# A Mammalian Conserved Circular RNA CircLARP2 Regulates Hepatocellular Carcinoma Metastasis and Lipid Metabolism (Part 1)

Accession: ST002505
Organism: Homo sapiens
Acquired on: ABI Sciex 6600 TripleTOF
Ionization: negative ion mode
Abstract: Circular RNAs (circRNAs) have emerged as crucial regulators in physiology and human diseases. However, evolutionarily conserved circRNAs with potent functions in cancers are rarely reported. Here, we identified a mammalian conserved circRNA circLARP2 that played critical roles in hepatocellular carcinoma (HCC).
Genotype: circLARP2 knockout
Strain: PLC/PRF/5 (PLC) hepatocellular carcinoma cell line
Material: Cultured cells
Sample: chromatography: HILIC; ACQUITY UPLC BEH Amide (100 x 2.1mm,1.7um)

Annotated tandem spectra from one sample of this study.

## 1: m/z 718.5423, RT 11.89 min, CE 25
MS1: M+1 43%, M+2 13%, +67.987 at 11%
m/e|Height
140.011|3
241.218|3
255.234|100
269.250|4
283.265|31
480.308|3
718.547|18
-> Lipid: PE 16:0_18:0 (C39H78NO8P, [M-H]-). Branching and the place of the chain on the backbone are not determined.
Peak assignments: m/z 255.234 C16H31O2- | m/z 269.250 C17H33O2- | m/z 283.265 C18H35O2- | m/z 718.547 C39H77NO8P- (precursor)

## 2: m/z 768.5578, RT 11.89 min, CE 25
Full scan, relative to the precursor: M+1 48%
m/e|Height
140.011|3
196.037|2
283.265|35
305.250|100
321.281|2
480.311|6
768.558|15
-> PE 18:0_20:3, C43H80NO8P, [M-H]-; phosphatidylethanolamine by its class-specific fragments. Chain lengths come from the fragments; sn-positions and double-bond positions are open.
Peak assignments: m/z 283.265 C18H35O2- | m/z 305.250 C20H33O2- | m/z 480.311 C23H47NO7P- | m/z 768.558 C43H79NO8P- (precursor)

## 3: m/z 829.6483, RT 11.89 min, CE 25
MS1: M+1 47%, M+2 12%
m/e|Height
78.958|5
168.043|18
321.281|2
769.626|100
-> Level 3: SM 40:2;O2 | C45H89N2O6P | [M+HCOO]-. Only the total of carbons and double bonds is known.
Peak assignments: m/z 168.043 C4H11NO4P- | m/z 769.626 C44H86N2O6P-

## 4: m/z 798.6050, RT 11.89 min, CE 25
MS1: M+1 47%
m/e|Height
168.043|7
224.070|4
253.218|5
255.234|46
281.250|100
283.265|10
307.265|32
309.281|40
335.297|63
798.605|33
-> Ion C45H85NO8P-, likely [M-H]- of C45H86NO8P; structure open.
Peak assignments: m/z 168.043 C4H11NO4P- | m/z 224.070 C7H15NO5P- | m/z 253.218 C16H29O2- | m/z 255.234 C16H31O2- | m/z 281.250 C18H33O2- | m/z 283.265 C18H35O2- | m/z 307.265 C20H35O2- | m/z 309.281 C20H37O2- | m/z 335.297 C22H39O2- | m/z 798.605 C45H85NO8P- (precursor)

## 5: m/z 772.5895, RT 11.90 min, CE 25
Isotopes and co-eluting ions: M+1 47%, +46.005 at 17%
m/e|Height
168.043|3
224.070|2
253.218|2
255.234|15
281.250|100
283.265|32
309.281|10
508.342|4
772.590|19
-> Ion C43H83NO8P-, likely [M-H]- of C43H84NO8P; structure open.
Peak assignments: m/z 255.234 C16H31O2- | m/z 281.250 C18H33O2- | m/z 283.265 C18H35O2- | m/z 309.281 C20H37O2- | m/z 508.342 C25H51NO7P- | m/z 772.590 C43H83NO8P- (precursor)
Candidates for C43H84NO8P [M-H]-, with the chance of each: PE-NMe2(18:1(11Z)/18:0), CCCCCCC=CCCCCCCCCCC(=O)OCC(COP(=O)(O)OCCN(C)C)OC(=O)CCCCCCCCCCCCCCCCC 7% | CCCCCCCCC=CCCCCCCCC(=O)OC(COC(=O)CCCCCCCCCCCCCCCCC)COP(=O)([O-])OC[N+](C)(C)C 4% | other 89%

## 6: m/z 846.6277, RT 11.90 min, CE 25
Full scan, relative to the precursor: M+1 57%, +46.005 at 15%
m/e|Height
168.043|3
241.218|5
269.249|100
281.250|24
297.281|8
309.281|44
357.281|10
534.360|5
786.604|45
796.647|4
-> Level 3: PC 17:0_20:1 | C45H88NO8P | [M+HCOO]-.
Peak assignments: m/z 241.218 C15H29O2- | m/z 269.249 C17H33O2- | m/z 281.250 C18H33O2- | m/z 297.281 C19H37O2- | m/z 309.281 C20H37O2- | m/z 357.281 C24H37O2- | m/z 786.604 C44H85NO8P-

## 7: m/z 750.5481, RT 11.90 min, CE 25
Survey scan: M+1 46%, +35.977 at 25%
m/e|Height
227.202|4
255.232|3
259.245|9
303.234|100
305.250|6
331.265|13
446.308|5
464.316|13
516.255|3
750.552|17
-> Ion C43H77NO7P-, likely [M-H]- of C43H78NO7P; structure open. Likely class: Glycerophospholipids.
Peak assignments: m/z 259.245 C19H31- | m/z 303.234 C20H31O2- | m/z 305.250 C20H33O2- | m/z 331.265 C22H35O2- | m/z 464.316 C23H47NO6P- | m/z 750.552 C43H77NO7P- (precursor)

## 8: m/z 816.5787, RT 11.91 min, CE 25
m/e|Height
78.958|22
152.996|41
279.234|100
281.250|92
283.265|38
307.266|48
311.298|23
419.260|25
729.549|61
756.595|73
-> The ion is C44H83NO10P-. Likely class: Glycerophospholipids.
Peak assignments: m/z 152.996 C3H6O5P- | m/z 279.234 C18H31O2- | m/z 281.250 C18H33O2- | m/z 283.265 C18H35O2- | m/z 307.266 C20H35O2- | m/z 419.260 C28H35O3-

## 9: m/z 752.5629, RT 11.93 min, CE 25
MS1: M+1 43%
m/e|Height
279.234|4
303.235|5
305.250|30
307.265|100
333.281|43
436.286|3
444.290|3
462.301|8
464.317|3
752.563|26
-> [M-H]- of PE O-38:4, C43H80NO7P.
Peak assignments: m/z 303.235 C20H31O2- | m/z 305.250 C20H33O2- | m/z 307.265 C20H35O2- | m/z 333.281 C22H37O2- | m/z 462.301 C23H45NO6P- | m/z 752.563 C43H79NO7P- (precursor)

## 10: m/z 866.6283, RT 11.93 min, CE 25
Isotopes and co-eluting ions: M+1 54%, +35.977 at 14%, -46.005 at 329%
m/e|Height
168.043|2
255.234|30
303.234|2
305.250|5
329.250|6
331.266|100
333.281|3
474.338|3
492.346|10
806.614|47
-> The ion is C49H89NO9P-. Likely class: Glycerophospholipids.
Peak assignments: m/z 255.234 C16H31O2- | m/z 305.250 C20H33O2- | m/z 329.250 C22H33O2- | m/z 331.266 C22H35O2- | m/z 492.346 C25H51NO6P-

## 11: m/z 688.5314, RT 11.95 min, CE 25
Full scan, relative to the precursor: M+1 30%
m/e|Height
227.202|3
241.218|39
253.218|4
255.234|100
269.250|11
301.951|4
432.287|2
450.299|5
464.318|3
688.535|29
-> [M-H]- of PE O-33:1, C38H76NO7P.
Peak assignments: m/z 241.218 C15H29O2- | m/z 255.234 C16H31O2- | m/z 269.250 C17H33O2- | m/z 688.535 C38H75NO7P- (precursor)

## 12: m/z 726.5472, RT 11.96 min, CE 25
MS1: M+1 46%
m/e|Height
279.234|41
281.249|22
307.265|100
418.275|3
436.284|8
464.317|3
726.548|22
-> The ion is C41H77NO7P-.
Peak assignments: m/z 279.234 C18H31O2- | m/z 281.249 C18H33O2- | m/z 307.265 C20H35O2- | m/z 436.284 C21H43NO6P- | m/z 726.548 C41H77NO7P- (precursor)

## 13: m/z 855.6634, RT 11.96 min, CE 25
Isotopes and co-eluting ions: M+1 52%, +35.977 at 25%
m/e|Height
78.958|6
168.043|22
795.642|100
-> Ion C48H92N2O8P-, likely [M+HCOO]- of C47H91N2O6P; structure open. Likely class: Sphingolipids.
Peak assignments: m/z 168.043 C4H11NO4P- | m/z 795.642 C46H88N2O6P-

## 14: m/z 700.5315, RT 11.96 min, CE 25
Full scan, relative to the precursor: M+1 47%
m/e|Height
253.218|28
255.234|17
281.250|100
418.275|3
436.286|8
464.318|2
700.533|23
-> Ion C39H75NO7P-, likely [M-H]- of C39H76NO7P; structure open. Likely class: Glycerophospholipids.
Peak assignments: m/z 253.218 C16H29O2- | m/z 255.234 C16H31O2- | m/z 281.250 C18H33O2- | m/z 436.286 C21H43NO6P- | m/z 700.533 C39H75NO7P- (precursor)

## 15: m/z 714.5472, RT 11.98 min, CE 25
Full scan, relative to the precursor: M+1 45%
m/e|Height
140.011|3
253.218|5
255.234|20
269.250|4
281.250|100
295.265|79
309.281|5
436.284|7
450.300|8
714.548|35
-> The ion is C40H77NO7P-. Likely class: Glycerophospholipids.
Peak assignments: m/z 253.218 C16H29O2- | m/z 255.234 C16H31O2- | m/z 269.250 C17H33O2- | m/z 281.250 C18H33O2- | m/z 295.265 C19H35O2- | m/z 309.281 C20H37O2- | m/z 436.284 C21H43NO6P- | m/z 450.300 C22H45NO6P- | m/z 714.548 C40H77NO7P- (precursor)

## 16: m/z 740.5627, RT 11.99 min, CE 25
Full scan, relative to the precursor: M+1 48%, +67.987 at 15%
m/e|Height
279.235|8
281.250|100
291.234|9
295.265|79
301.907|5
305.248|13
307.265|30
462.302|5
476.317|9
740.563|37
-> Ion C42H79NO7P-, likely [M-H]- of C42H80NO7P; structure open. Likely class: Glycerophospholipids.
Peak assignments: m/z 279.235 C18H31O2- | m/z 281.250 C18H33O2- | m/z 291.234 C19H31O2- | m/z 295.265 C19H35O2- | m/z 307.265 C20H35O2- | m/z 476.317 C24H47NO6P- | m/z 740.563 C42H79NO7P- (precursor)

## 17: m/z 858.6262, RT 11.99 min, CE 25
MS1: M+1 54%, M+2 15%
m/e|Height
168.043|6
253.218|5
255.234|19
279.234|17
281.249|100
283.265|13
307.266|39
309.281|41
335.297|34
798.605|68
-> Lipid: PC 38:2 (C46H88NO8P, [M+HCOO]-). Only the total of carbons and double bonds is known.
Peak assignments: m/z 168.043 C4H11NO4P- | m/z 253.218 C16H29O2- | m/z 255.234 C16H31O2- | m/z 279.234 C18H31O2- | m/z 281.249 C18H33O2- | m/z 283.265 C18H35O2- | m/z 307.266 C20H35O2- | m/z 309.281 C20H37O2- | m/z 335.297 C22H39O2- | m/z 798.605 C45H85NO8P-

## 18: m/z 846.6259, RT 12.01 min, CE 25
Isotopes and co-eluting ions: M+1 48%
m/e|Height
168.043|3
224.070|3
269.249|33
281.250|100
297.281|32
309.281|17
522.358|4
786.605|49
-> phosphatidylcholine; PC 37:1; C45H88NO8P; [M+HCOO]-. Sum composition; the individual chains are not resolved.
Peak assignments: m/z 269.249 C17H33O2- | m/z 281.250 C18H33O2- | m/z 297.281 C19H37O2- | m/z 309.281 C20H37O2- | m/z 522.358 C26H53NO7P- | m/z 786.605 C44H85NO8P-

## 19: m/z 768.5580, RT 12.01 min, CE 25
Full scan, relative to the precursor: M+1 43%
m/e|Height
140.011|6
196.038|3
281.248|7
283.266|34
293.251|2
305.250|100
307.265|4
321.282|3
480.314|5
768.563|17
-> Fragments are those of a phosphatidylethanolamine. Mass fits PE 18:0_20:3, C43H80NO8P, as [M-H]-.
Peak assignments: m/z 140.011 C2H7NO4P- | m/z 283.266 C18H35O2- | m/z 305.250 C20H33O2- | m/z 768.563 C43H79NO8P- (precursor)

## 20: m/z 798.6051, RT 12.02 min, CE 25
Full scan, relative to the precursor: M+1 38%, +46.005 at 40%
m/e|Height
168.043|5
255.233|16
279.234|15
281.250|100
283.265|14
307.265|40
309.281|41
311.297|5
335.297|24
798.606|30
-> Ion C45H85NO8P-, likely [M-H]- of C45H86NO8P; structure open. Likely class: Glycerophospholipids.
Peak assignments: m/z 168.043 C4H11NO4P- | m/z 255.233 C16H31O2- | m/z 279.234 C18H31O2- | m/z 281.250 C18H33O2- | m/z 283.265 C18H35O2- | m/z 307.265 C20H35O2- | m/z 309.281 C20H37O2- | m/z 311.297 C20H39O2- | m/z 335.297 C22H39O2- | m/z 798.606 C45H85NO8P- (precursor)

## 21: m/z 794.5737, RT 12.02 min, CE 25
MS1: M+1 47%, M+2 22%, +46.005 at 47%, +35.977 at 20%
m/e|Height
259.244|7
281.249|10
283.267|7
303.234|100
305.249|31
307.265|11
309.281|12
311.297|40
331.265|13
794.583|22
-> Level 3: PE 20:0_20:4 | C45H82NO8P | [M-H]-. Double-bond positions are not determined.
Peak assignments: m/z 259.244 C19H31- | m/z 281.249 C18H33O2- | m/z 303.234 C20H31O2- | m/z 305.249 C20H33O2- | m/z 307.265 C20H35O2- | m/z 309.281 C20H37O2- | m/z 311.297 C20H39O2- | m/z 331.265 C22H35O2-

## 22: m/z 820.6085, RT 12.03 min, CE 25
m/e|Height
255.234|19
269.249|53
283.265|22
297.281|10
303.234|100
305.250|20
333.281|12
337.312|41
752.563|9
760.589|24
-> The ion is C44H87NO10P-. Likely class: Glycerophospholipids.
Peak assignments: m/z 255.234 C16H31O2- | m/z 269.249 C17H33O2- | m/z 283.265 C18H35O2- | m/z 297.281 C19H37O2- | m/z 303.234 C20H31O2- | m/z 305.250 C20H33O2- | m/z 333.281 C22H37O2- | m/z 337.312 C22H41O2- | m/z 752.563 C43H79NO7P- | m/z 760.589 C42H83NO8P-

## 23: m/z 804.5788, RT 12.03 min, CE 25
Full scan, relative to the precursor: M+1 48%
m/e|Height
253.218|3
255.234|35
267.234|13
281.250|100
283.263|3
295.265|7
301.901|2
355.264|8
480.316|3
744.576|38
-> [M+HCOO]- of PC 34:1, C42H82NO8P.
Peak assignments: m/z 255.234 C16H31O2- | m/z 267.234 C17H31O2- | m/z 281.250 C18H33O2- | m/z 295.265 C19H35O2- | m/z 355.264 C17H40O5P-

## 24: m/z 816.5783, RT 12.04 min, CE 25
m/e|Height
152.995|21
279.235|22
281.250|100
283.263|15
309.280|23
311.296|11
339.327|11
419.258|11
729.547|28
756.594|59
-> The ion is C44H83NO10P-. Likely class: Glycerophospholipids.
Peak assignments: m/z 152.995 C3H6O5P- | m/z 281.250 C18H33O2- | m/z 309.280 C20H37O2- | m/z 311.296 C20H39O2- | m/z 339.327 C22H43O2- | m/z 419.258 C21H40O6P- | m/z 729.547 C41H78O8P-

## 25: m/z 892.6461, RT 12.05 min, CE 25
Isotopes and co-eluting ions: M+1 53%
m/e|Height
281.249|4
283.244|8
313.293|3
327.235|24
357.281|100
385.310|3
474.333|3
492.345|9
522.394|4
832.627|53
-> Ion C51H91NO9P-, likely [M+HCOO]- of C50H90NO7P; structure open. Likely class: Glycerophospholipids.
Peak assignments: m/z 283.244 C21H31- | m/z 357.281 C24H37O2- | m/z 522.394 C27H57NO6P- | m/z 832.627 C49H87NO7P-

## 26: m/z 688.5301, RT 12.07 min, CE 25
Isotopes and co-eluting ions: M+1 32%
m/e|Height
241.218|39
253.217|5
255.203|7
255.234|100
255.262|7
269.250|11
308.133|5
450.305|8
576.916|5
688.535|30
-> [M-H]- of PE O-33:1, C38H76NO7P.
Peak assignments: m/z 241.218 C15H29O2- | m/z 255.234 C16H31O2- | m/z 269.250 C17H33O2- | m/z 688.535 C38H75NO7P- (precursor)

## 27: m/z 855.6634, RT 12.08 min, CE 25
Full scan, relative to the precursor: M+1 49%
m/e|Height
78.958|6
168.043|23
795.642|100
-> Ion C48H92N2O8P-, likely [M+HCOO]- of C47H91N2O6P; structure open. Likely class: Sphingolipids.
Peak assignments: m/z 168.043 C4H11NO4P- | m/z 795.642 C46H88N2O6P-

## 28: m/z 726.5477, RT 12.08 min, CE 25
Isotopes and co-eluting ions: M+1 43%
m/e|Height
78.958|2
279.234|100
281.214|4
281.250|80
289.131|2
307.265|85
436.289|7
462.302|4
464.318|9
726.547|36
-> Ion C41H77NO7P-, likely [M-H]- of C41H78NO7P; structure open. Likely class: Glycerophospholipids.
Peak assignments: m/z 279.234 C18H31O2- | m/z 281.250 C18H33O2- | m/z 307.265 C20H35O2- | m/z 726.547 C41H77NO7P- (precursor)

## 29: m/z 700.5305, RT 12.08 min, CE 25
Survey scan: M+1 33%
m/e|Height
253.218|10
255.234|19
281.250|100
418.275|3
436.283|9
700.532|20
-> Ion C39H75NO7P-, likely [M-H]- of C39H76NO7P; structure open. Likely class: Glycerophospholipids.
Peak assignments: m/z 253.218 C16H29O2- | m/z 255.234 C16H31O2- | m/z 281.250 C18H33O2- | m/z 700.532 C39H75NO7P- (precursor)

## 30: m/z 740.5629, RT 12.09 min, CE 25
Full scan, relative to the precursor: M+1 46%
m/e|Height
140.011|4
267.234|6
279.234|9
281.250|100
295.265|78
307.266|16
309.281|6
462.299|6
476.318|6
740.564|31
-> Ion C42H79NO7P-, likely [M-H]- of C42H80NO7P; structure open.
Peak assignments: m/z 267.234 C17H31O2- | m/z 279.234 C18H31O2- | m/z 281.250 C18H33O2- | m/z 295.265 C19H35O2- | m/z 307.266 C20H35O2- | m/z 309.281 C20H37O2- | m/z 462.299 C23H45NO6P- | m/z 740.564 C42H79NO7P- (precursor)

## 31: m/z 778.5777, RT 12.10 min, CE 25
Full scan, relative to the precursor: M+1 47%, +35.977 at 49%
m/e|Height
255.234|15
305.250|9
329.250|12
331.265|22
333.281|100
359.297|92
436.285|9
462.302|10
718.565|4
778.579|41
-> Ion C45H81NO7P-, likely [M-H]- of C45H82NO7P; structure open. Likely class: Glycerophospholipids.
Peak assignments: m/z 255.234 C16H31O2- | m/z 305.250 C20H33O2- | m/z 329.250 C22H33O2- | m/z 331.265 C22H35O2- | m/z 333.281 C22H37O2- | m/z 359.297 C24H39O2- | m/z 436.285 C21H43NO6P- | m/z 462.302 C23H45NO6P- | m/z 778.579 C45H81NO7P- (precursor)

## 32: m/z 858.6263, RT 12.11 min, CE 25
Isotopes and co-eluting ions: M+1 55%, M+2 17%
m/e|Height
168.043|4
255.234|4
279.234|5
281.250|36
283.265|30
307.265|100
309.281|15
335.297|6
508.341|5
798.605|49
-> Fragments are those of a phosphatidylcholine. Mass fits PC 38:2, C46H88NO8P, as [M+HCOO]-. Only the total of carbons and double bonds is known.
Peak assignments: m/z 168.043 C4H11NO4P- | m/z 255.234 C16H31O2- | m/z 279.234 C18H31O2- | m/z 281.250 C18H33O2- | m/z 283.265 C18H35O2- | m/z 307.265 C20H35O2- | m/z 309.281 C20H37O2- | m/z 335.297 C22H39O2- | m/z 798.605 C45H85NO8P-

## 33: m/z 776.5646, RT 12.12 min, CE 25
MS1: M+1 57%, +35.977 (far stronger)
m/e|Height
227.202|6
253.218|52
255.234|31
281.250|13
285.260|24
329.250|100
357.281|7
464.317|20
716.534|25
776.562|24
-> Ion C45H79NO7P-, likely [M-H]- of C45H80NO7P; structure open. Likely class: Glycerophospholipids.
Peak assignments: m/z 227.202 C14H27O2- | m/z 253.218 C16H29O2- | m/z 255.234 C16H31O2- | m/z 281.250 C18H33O2- | m/z 285.260 C21H33- | m/z 329.250 C22H33O2- | m/z 357.281 C24H37O2- | m/z 464.317 C23H47NO6P- | m/z 776.562 C45H79NO7P- (precursor)

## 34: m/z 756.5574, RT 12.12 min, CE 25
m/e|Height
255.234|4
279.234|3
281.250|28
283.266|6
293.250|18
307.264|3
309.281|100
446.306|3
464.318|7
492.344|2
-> Ion C42H79NO8P-, likely [M-H]- of C42H80NO8P; structure open. Likely class: Glycerophospholipids.
Peak assignments: m/z 281.250 C18H33O2- | m/z 283.266 C18H35O2- | m/z 293.250 C19H33O2- | m/z 309.281 C20H37O2-

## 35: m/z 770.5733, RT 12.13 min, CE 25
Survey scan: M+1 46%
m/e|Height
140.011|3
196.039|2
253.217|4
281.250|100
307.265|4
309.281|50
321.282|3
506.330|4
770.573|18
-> Head-group and chain ions give phosphatidylethanolamine: PE 18:1_20:1, C43H82NO8P, [M-H]-. Chain lengths come from the fragments; sn-positions and double-bond positions are open.
Peak assignments: m/z 253.217 C16H29O2- | m/z 281.250 C18H33O2- | m/z 309.281 C20H37O2- | m/z 770.573 C43H81NO8P- (precursor)

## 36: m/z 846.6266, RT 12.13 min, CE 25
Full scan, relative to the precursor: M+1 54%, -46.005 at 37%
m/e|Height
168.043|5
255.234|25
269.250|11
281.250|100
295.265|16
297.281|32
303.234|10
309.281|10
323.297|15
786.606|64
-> Lipid: PC 37:1 (C45H88NO8P, [M+HCOO]-).
Peak assignments: m/z 168.043 C4H11NO4P- | m/z 255.234 C16H31O2- | m/z 269.250 C17H33O2- | m/z 281.250 C18H33O2- | m/z 295.265 C19H35O2- | m/z 297.281 C19H37O2- | m/z 303.234 C20H31O2- | m/z 309.281 C20H37O2- | m/z 323.297 C21H39O2- | m/z 786.606 C44H85NO8P-

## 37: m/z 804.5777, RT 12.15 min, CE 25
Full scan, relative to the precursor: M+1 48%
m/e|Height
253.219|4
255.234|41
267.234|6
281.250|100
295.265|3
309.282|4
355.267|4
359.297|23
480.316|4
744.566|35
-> [M+HCOO]- of PC 34:1, C42H82NO8P.
Peak assignments: m/z 255.234 C16H31O2- | m/z 267.234 C17H31O2- | m/z 281.250 C18H33O2- | m/z 359.297 C24H39O2-

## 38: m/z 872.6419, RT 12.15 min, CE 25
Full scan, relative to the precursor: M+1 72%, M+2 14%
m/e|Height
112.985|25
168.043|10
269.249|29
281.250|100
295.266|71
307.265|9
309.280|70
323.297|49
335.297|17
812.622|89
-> [M+HCOO]- of PC 39:2, C47H90NO8P (rule-based lipid annotation).
Peak assignments: m/z 168.043 C4H11NO4P- | m/z 269.249 C17H33O2- | m/z 281.250 C18H33O2- | m/z 295.266 C19H35O2- | m/z 307.265 C20H35O2- | m/z 309.280 C20H37O2- | m/z 323.297 C21H39O2- | m/z 335.297 C22H39O2- | m/z 812.622 C46H87NO8P-
